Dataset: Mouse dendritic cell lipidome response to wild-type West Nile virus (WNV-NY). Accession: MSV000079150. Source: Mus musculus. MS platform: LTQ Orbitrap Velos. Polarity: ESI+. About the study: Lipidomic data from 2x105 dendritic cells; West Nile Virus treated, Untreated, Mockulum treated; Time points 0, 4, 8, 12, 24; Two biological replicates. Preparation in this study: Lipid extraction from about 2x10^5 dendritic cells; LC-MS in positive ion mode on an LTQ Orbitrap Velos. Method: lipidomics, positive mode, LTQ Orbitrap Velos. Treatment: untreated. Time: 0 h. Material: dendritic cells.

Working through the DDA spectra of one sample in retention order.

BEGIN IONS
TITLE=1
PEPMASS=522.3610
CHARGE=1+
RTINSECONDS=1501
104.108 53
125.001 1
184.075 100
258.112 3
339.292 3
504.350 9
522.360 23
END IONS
lysophosphatidylcholine; LPC 18:1; C26H52NO7P; [M+H]+. Double-bond position and branching are not determined.
Peak assignments: 522.360 = C26H53NO7P+ (precursor) | 504.350 = C26H51NO6P+ | 184.075 = C5H15NO4P+ | 104.108 = C5H14NO+

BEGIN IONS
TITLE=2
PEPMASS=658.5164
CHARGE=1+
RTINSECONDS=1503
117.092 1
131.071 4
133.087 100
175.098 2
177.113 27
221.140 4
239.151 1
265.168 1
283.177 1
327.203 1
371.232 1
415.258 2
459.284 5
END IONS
Likely formula C33H68O11 ([M+NH4]+, ion C33H72NO11+). Class: Organooxygen compounds. (p = 0.95).
Structure candidates for C33H68O11 [M+NH4]+, most likely first: CC(C)CCCCCCCCCCOCCOCCOCCOCCOCCOCCOCCOCCOCCOCCO: 24% | C13-Alcohol-10-ethoxylate, CCCCCCCCCCCCCOCCOCCOCCOCCOCCOCCOCCOCCOCCOCCO: 20% | none of these: 56%
Peak assignments: 459.284 = C20H43O11+ | 221.140 = C10H21O5+ | 177.113 = C8H17O4+ | 133.087 = C6H13O3+

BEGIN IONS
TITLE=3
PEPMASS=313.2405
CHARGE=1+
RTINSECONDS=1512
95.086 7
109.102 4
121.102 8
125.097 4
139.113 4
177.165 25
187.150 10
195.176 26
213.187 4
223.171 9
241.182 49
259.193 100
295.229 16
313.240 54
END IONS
Tentative composition C18H33O4+. (p = 0.67).
Structure candidates for C18H32O4 [M+H]+, most likely first: 1,6-dioxacycloicosane-7,20-dione, O=C1CCCCCCCCCCCCC(=O)OCCCCO1: 22% | none of these: 78%
Peak assignments: 313.240 = C18H33O4+ (precursor) | 295.229 = C18H31O3+ | 259.193 = C14H27O4+ | 241.182 = C14H25O3+ | 223.171 = C14H23O2+ | 213.187 = C13H25O2+ | 195.176 = C13H23O+ | 177.165 = C13H21+ | 139.113 = C9H15O+ | 125.097 = C8H13O+ | 121.102 = C9H13+ | 95.086 = C7H11+

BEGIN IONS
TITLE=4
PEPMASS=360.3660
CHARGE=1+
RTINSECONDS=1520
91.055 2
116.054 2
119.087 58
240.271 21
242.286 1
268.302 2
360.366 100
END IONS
The ion is C25H46N+. Class: Benzene and substituted derivatives. (p = 1.00).
Peak assignments: 360.366 = C25H46N+ (precursor) | 240.271 = C16H34N+ | 119.087 = C9H11+

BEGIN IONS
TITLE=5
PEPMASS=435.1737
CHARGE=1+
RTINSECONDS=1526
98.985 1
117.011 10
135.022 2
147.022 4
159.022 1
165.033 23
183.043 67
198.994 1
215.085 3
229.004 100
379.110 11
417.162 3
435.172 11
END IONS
Likely formula C19H32O7P2 ([M+H]+, ion C19H33O7P2+). Class: Benzene and substituted derivatives. (p = 0.94).
Structure candidates for C19H32O7P2 [M+H]+, most likely first: CC(C)(C)c1ccc(OP2OCC(CO)(COP(O)O)CO2)c(C(C)(C)C)c1 (in silico): 20% | none of these: 80%
Peak assignments: 435.172 = C19H33O7P2+ (precursor) | 379.110 = C15H25O7P2+ | 229.004 = C5H11O6P2+ | 165.033 = C5H10O4P+ | 147.022 = C5H8O3P+

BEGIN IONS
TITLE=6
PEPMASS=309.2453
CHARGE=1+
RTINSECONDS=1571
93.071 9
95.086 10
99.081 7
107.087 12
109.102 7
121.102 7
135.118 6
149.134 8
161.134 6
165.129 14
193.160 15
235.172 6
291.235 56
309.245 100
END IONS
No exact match. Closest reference: FA 18:2;O ([M+H]+ 297.2424), shifted by +12.0000 (+C). Ion C19H33O3+, neutral C19H32O3. The formula is firmer than the structure.
Peak assignments: 309.245 = C19H33O3+ (precursor) | 291.235 = C19H31O2+ | 235.172 = C15H23O2+ | 193.160 = C13H21O+ | 165.129 = C11H17O+ | 161.134 = C12H17+ | 149.134 = C11H17+ | 135.118 = C10H15+ | 121.102 = C9H13+ | 109.102 = C8H13+ | 107.087 = C8H11+ | 99.081 = C6H11O+ | 95.086 = C7H11+ | 93.071 = C7H9+

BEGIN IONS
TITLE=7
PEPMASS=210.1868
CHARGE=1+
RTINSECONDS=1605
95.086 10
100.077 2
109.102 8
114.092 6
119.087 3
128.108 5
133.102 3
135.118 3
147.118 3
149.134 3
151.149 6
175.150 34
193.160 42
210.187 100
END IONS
The ion is C13H24NO+. (p = 0.99).
Peak assignments: 210.187 = C13H24NO+ (precursor) | 193.160 = C13H21O+ | 175.150 = C13H19+ | 151.149 = C11H19+ | 149.134 = C11H17+ | 147.118 = C11H15+ | 135.118 = C10H15+ | 133.102 = C10H13+ | 128.108 = C7H14NO+ | 114.092 = C6H12NO+ | 109.102 = C8H13+ | 100.077 = C5H10NO+ | 95.086 = C7H11+

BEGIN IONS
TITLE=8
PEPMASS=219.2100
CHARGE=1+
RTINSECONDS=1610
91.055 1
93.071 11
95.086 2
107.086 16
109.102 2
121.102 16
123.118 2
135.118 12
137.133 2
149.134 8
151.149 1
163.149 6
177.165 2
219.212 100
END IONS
The ion is C16H27+. (p = 0.92).
Peak assignments: 219.212 = C16H27+ (precursor) | 177.165 = C13H21+ | 163.149 = C12H19+ | 151.149 = C11H19+ | 149.134 = C11H17+ | 137.133 = C10H17+ | 135.118 = C10H15+ | 123.118 = C9H15+ | 121.102 = C9H13+ | 109.102 = C8H13+ | 107.086 = C8H11+ | 95.086 = C7H11+ | 93.071 = C7H9+ | 91.055 = C7H7+

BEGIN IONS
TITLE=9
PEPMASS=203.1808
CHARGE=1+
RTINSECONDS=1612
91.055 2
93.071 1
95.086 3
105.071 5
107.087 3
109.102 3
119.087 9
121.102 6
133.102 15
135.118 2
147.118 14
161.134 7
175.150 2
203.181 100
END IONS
The ion is C15H23+. (p = 1.00).
Peak assignments: 203.181 = C15H23+ (precursor) | 175.150 = C13H19+ | 161.134 = C12H17+ | 147.118 = C11H15+ | 135.118 = C10H15+ | 133.102 = C10H13+ | 121.102 = C9H13+ | 119.087 = C9H11+ | 109.102 = C8H13+ | 107.087 = C8H11+ | 105.071 = C8H9+ | 95.086 = C7H11+ | 93.071 = C7H9+ | 91.055 = C7H7+

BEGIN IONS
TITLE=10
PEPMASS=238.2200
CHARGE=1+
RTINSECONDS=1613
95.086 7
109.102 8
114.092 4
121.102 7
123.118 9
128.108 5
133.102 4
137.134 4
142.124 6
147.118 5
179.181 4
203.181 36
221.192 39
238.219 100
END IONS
The ion is C15H28NO+. (p = 0.99).
Peak assignments: 238.219 = C15H28NO+ (precursor) | 221.192 = C15H25O+ | 203.181 = C15H23+ | 179.181 = C13H23+ | 142.124 = C8H16NO+ | 137.134 = C10H17+ | 128.108 = C7H14NO+ | 123.118 = C9H15+ | 121.102 = C9H13+ | 114.092 = C6H12NO+ | 109.102 = C8H13+ | 95.086 = C7H11+

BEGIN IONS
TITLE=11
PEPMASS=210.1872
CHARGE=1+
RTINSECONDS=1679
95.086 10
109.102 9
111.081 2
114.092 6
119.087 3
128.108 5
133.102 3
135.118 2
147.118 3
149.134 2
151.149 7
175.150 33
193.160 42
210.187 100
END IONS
The ion is C13H24NO+. (p = 0.99).
Peak assignments: 210.187 = C13H24NO+ (precursor) | 193.160 = C13H21O+ | 175.150 = C13H19+ | 151.149 = C11H19+ | 149.134 = C11H17+ | 147.118 = C11H15+ | 135.118 = C10H15+ | 133.102 = C10H13+ | 128.108 = C7H14NO+ | 114.092 = C6H12NO+ | 111.081 = C7H11O+ | 109.102 = C8H13+ | 95.086 = C7H11+

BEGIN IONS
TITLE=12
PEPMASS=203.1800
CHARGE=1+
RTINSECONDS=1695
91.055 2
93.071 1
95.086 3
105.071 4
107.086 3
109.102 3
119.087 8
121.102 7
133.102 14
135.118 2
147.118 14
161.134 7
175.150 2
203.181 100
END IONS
The ion is C15H23+. (p = 1.00).
Peak assignments: 203.181 = C15H23+ (precursor) | 175.150 = C13H19+ | 161.134 = C12H17+ | 147.118 = C11H15+ | 135.118 = C10H15+ | 133.102 = C10H13+ | 121.102 = C9H13+ | 119.087 = C9H11+ | 109.102 = C8H13+ | 107.086 = C8H11+ | 105.071 = C8H9+ | 95.086 = C7H11+ | 93.071 = C7H9+ | 91.055 = C7H7+

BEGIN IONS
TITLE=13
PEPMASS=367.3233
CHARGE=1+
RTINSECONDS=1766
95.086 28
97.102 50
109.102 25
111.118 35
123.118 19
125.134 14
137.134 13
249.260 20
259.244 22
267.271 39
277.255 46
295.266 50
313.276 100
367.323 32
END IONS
Formula only (level 4): ion C23H43O3+; adduct uncertain.
Peak assignments: 367.323 = C23H43O3+ (precursor) | 313.276 = C19H37O3+ | 295.266 = C19H35O2+ | 277.255 = C19H33O+ | 267.271 = C18H35O+ | 249.260 = C18H33+ | 137.134 = C10H17+ | 125.134 = C9H17+ | 123.118 = C9H15+ | 111.118 = C8H15+ | 109.102 = C8H13+ | 97.102 = C7H13+ | 95.086 = C7H11+

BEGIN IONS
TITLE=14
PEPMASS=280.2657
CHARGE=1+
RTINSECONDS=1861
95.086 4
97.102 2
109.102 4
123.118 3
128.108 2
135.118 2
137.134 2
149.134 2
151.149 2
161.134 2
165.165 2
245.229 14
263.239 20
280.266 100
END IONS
The ion is C18H34NO+. (p = 1.00).
Peak assignments: 280.266 = C18H34NO+ (precursor) | 263.239 = C18H31O+ | 245.229 = C18H29+ | 165.165 = C12H21+ | 151.149 = C11H19+ | 149.134 = C11H17+ | 137.134 = C10H17+ | 135.118 = C10H15+ | 128.108 = C7H14NO+ | 123.118 = C9H15+ | 109.102 = C8H13+ | 97.102 = C7H13+ | 95.086 = C7H11+

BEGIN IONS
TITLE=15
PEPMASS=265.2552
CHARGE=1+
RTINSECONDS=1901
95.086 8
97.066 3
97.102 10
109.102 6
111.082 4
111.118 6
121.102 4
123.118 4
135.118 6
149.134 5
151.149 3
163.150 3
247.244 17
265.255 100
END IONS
The ion is C18H33O+. Possibly formed in the source. (p = 1.00).
Peak assignments: 265.255 = C18H33O+ (precursor) | 247.244 = C18H31+ | 163.150 = C12H19+ | 151.149 = C11H19+ | 149.134 = C11H17+ | 135.118 = C10H15+ | 123.118 = C9H15+ | 121.102 = C9H13+ | 111.118 = C8H15+ | 111.082 = C7H11O+ | 109.102 = C8H13+ | 97.102 = C7H13+ | 97.066 = C6H9O+ | 95.086 = C7H11+

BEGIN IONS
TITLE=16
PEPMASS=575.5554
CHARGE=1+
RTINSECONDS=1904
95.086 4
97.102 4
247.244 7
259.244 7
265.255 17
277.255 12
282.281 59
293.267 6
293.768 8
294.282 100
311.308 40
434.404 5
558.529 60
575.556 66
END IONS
The ion is C37H71N2O2+. (p = 0.94).
Peak assignments: 575.556 = C37H71N2O2+ (precursor) | 558.529 = C37H68NO2+ | 434.404 = C28H52NO2+ | 311.308 = C19H39N2O+ | 294.282 = C19H36NO+ | 282.281 = C18H36NO+ | 277.255 = C19H33O+ | 265.255 = C18H33O+ | 259.244 = C19H31+ | 247.244 = C18H31+ | 97.102 = C7H13+ | 95.086 = C7H11+

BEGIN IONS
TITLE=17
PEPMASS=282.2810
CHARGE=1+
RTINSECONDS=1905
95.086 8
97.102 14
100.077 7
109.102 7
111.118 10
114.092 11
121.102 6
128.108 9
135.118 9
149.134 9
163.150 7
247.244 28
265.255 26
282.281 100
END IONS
The ion is C18H36NO+. Class: Fatty Acyls. (p = 1.00).
Peak assignments: 282.281 = C18H36NO+ (precursor) | 265.255 = C18H33O+ | 247.244 = C18H31+ | 149.134 = C11H17+ | 135.118 = C10H15+ | 128.108 = C7H14NO+ | 121.102 = C9H13+ | 114.092 = C6H12NO+ | 111.118 = C8H15+ | 109.102 = C8H13+ | 100.077 = C5H10NO+ | 97.102 = C7H13+ | 95.086 = C7H11+

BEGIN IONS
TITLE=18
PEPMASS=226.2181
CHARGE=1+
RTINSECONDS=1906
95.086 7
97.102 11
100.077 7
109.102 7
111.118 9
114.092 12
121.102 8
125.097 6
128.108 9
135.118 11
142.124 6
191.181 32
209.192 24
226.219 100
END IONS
The ion is C14H28NO+. Class: Fatty Acyls. (p = 0.92).
Peak assignments: 226.219 = C14H28NO+ (precursor) | 209.192 = C14H25O+ | 191.181 = C14H23+ | 142.124 = C8H16NO+ | 128.108 = C7H14NO+ | 125.097 = C8H13O+ | 121.102 = C9H13+ | 114.092 = C6H12NO+ | 111.118 = C8H15+ | 109.102 = C8H13+ | 100.077 = C5H10NO+ | 97.102 = C7H13+ | 95.086 = C7H11+

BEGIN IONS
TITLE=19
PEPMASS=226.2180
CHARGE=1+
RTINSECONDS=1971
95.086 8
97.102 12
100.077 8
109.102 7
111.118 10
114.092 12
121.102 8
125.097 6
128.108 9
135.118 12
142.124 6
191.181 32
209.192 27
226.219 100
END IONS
The ion is C14H28NO+. (p = 0.92).
Peak assignments: 226.219 = C14H28NO+ (precursor) | 209.192 = C14H25O+ | 191.181 = C14H23+ | 142.124 = C8H16NO+ | 128.108 = C7H14NO+ | 125.097 = C8H13O+ | 121.102 = C9H13+ | 114.092 = C6H12NO+ | 111.118 = C8H15+ | 109.102 = C8H13+ | 100.077 = C5H10NO+ | 97.102 = C7H13+ | 95.086 = C7H11+

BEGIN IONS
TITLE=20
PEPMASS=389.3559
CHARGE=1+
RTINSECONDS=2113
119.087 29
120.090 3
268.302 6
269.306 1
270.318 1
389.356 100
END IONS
The ion is C25H45N2O+. (p = 0.99).
Peak assignments: 389.356 = C25H45N2O+ (precursor) | 268.302 = C18H38N+ | 119.087 = C9H11+

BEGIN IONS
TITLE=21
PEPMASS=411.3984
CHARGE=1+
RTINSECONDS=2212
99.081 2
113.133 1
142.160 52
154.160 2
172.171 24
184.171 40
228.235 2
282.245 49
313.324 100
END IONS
Likely formula C25H50N2O2 ([M+H]+, ion C25H51N2O2+). (p = 0.72).
Peak assignments: 313.324 = C19H41N2O+ | 282.245 = C17H32NO2+ | 184.171 = C11H22NO+ | 172.171 = C10H22NO+ | 142.160 = C9H20N+

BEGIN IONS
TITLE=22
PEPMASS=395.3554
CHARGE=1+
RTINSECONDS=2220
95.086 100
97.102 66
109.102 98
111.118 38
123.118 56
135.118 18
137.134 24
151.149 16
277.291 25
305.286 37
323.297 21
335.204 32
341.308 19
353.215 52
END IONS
The ion is C25H47O3+. (p = 0.97).
Peak assignments: 341.308 = C21H41O3+ | 323.297 = C21H39O2+ | 305.286 = C21H37O+ | 277.291 = C20H37+ | 151.149 = C11H19+ | 137.134 = C10H17+ | 135.118 = C10H15+ | 123.118 = C9H15+ | 111.118 = C8H15+ | 109.102 = C8H13+ | 97.102 = C7H13+ | 95.086 = C7H11+

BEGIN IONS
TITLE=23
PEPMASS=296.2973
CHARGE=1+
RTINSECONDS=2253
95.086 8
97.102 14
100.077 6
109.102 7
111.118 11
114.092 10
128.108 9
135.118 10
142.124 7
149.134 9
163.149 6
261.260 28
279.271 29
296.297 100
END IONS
The ion is C19H38NO+. Class: Fatty Acyls. (p = 1.00).
Peak assignments: 296.297 = C19H38NO+ (precursor) | 279.271 = C19H35O+ | 261.260 = C19H33+ | 149.134 = C11H17+ | 142.124 = C8H16NO+ | 135.118 = C10H15+ | 128.108 = C7H14NO+ | 114.092 = C6H12NO+ | 111.118 = C8H15+ | 109.102 = C8H13+ | 100.077 = C5H10NO+ | 97.102 = C7H13+ | 95.086 = C7H11+

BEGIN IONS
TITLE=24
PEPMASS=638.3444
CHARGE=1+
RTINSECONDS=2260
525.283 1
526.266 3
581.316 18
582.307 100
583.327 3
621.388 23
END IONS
Formula only (level 4): C37H41F2N7O, [M+H]+.
Peak assignments: 582.307 = C35H38F2N5O+ | 581.316 = C36H39F2N4O+

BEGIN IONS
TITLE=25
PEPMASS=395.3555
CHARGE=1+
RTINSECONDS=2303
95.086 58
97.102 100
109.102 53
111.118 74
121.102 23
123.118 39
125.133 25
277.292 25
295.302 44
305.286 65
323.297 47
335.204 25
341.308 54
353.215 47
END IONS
The ion is C25H47O3+. (p = 0.97).
Peak assignments: 341.308 = C21H41O3+ | 323.297 = C21H39O2+ | 305.286 = C21H37O+ | 295.302 = C20H39O+ | 277.292 = C20H37+ | 125.133 = C9H17+ | 123.118 = C9H15+ | 121.102 = C9H13+ | 111.118 = C8H15+ | 109.102 = C8H13+ | 97.102 = C7H13+ | 95.086 = C7H11+

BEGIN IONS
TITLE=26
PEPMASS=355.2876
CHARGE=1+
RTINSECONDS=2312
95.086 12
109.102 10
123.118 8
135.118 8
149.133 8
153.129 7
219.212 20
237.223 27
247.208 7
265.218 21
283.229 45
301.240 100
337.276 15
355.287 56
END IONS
The ion is C21H39O4+. (p = 0.96).
Structure candidates for C21H38O4 [M+H]+, most likely first: 1,6-dioxacyclotricosane-7,23-dione, O=C1CCCCCCCCCCCCCCCC(=O)OCCCCO1: 13% | none of these: 87%
Peak assignments: 355.287 = C21H39O4+ (precursor) | 337.276 = C21H37O3+ | 301.240 = C17H33O4+ | 283.229 = C17H31O3+ | 265.218 = C17H29O2+ | 237.223 = C16H29O+ | 219.212 = C16H27+ | 153.129 = C10H17O+ | 149.133 = C11H17+ | 135.118 = C10H15+ | 123.118 = C9H15+ | 109.102 = C8H13+ | 95.086 = C7H11+

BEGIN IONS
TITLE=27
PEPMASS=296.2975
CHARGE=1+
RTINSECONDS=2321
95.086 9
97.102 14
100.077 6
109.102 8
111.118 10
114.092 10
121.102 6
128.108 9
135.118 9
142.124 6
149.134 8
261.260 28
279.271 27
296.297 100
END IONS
The ion is C19H38NO+. (p = 1.00).
Peak assignments: 296.297 = C19H38NO+ (precursor) | 279.271 = C19H35O+ | 261.260 = C19H33+ | 149.134 = C11H17+ | 142.124 = C8H16NO+ | 135.118 = C10H15+ | 128.108 = C7H14NO+ | 121.102 = C9H13+ | 114.092 = C6H12NO+ | 111.118 = C8H15+ | 109.102 = C8H13+ | 100.077 = C5H10NO+ | 97.102 = C7H13+ | 95.086 = C7H11+

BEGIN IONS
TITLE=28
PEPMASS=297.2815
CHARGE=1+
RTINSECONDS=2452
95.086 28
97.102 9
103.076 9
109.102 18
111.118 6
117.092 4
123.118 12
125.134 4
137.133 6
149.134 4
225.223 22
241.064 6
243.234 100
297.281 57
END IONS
Tentative composition C19H37O2+. (p = 0.81).
Structure candidates for C19H36O2 [M+H]+, most likely first: cyclobutyl pentadecanoate, CCCCCCCCCCCCCCC(=O)OC1CCC1: 15% | none of these: 85%
Peak assignments: 297.281 = C19H37O2+ (precursor) | 243.234 = C15H31O2+ | 225.223 = C15H29O+ | 137.133 = C10H17+ | 123.118 = C9H15+ | 117.092 = C6H13O2+ | 111.118 = C8H15+ | 109.102 = C8H13+ | 103.076 = C5H11O2+ | 97.102 = C7H13+ | 95.086 = C7H11+

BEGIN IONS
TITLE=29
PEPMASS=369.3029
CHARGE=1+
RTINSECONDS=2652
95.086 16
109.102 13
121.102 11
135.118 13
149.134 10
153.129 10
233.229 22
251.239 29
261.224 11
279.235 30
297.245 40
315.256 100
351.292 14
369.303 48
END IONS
The ion is C22H41O4+. (p = 0.92).
Structure candidates, most likely first: 1,6-dioxacyclotetracosane-7,24-dione, O=C1CCCCCCCCCCCCCCCCC(=O)OCCCCO1 as [M+H]+: 13% | O=C(O)CCCCCCCCCCCCCCCCC(=O)OCCCCO as [M+H-H2O]+ (in silico): 4% | none of these: 83%
Peak assignments: 369.303 = C22H41O4+ (precursor) | 351.292 = C22H39O3+ | 315.256 = C18H35O4+ | 297.245 = C18H33O3+ | 279.235 = C18H31O2+ | 251.239 = C17H31O+ | 233.229 = C17H29+ | 153.129 = C10H17O+ | 149.134 = C11H17+ | 135.118 = C10H15+ | 121.102 = C9H13+ | 109.102 = C8H13+ | 95.086 = C7H11+

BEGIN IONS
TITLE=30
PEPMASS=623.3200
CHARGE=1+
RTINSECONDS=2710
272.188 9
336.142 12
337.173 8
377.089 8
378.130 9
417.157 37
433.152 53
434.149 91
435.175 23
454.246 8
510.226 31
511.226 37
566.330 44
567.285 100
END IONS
Not annotated.

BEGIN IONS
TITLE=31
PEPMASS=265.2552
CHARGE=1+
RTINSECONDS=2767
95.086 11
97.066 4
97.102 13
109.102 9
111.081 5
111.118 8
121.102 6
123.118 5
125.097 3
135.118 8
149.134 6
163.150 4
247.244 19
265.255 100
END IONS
The ion is C18H33O+. (p = 1.00).
Peak assignments: 265.255 = C18H33O+ (precursor) | 247.244 = C18H31+ | 163.150 = C12H19+ | 149.134 = C11H17+ | 135.118 = C10H15+ | 125.097 = C8H13O+ | 123.118 = C9H15+ | 121.102 = C9H13+ | 111.118 = C8H15+ | 111.081 = C7H11O+ | 109.102 = C8H13+ | 97.102 = C7H13+ | 97.066 = C6H9O+ | 95.086 = C7H11+

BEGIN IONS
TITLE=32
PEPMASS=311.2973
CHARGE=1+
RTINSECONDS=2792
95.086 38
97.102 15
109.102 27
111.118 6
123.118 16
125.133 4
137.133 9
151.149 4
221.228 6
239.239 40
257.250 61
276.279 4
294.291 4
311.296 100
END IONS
The ion is C20H39O2+. (p = 0.98).
Peak assignments: 311.296 = C20H39O2+ (precursor) | 257.250 = C16H33O2+ | 239.239 = C16H31O+ | 221.228 = C16H29+ | 151.149 = C11H19+ | 137.133 = C10H17+ | 125.133 = C9H17+ | 123.118 = C9H15+ | 111.118 = C8H15+ | 109.102 = C8H13+ | 97.102 = C7H13+ | 95.086 = C7H11+

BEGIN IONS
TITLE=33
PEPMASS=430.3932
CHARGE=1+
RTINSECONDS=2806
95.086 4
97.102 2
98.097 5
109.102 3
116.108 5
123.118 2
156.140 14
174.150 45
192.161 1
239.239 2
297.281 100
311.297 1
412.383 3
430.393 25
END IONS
Likely formula C25H51NO4 ([M+H]+, ion C25H52NO4+). Class: Fatty Acyls. (p = 0.97).
Structure candidates for C25H51NO4 [M+H]+, most likely first: CCCCCCCCCCCCCCCC(=O)OC(C)CN(CC(C)O)CC(C)O (in silico): 17% | none of these: 83%
Peak assignments: 430.393 = C25H52NO4+ (precursor) | 297.281 = C19H37O2+ | 174.150 = C9H20NO2+ | 156.140 = C9H18NO+ | 116.108 = C6H14NO+ | 98.097 = C6H12N+ | 95.086 = C7H11+
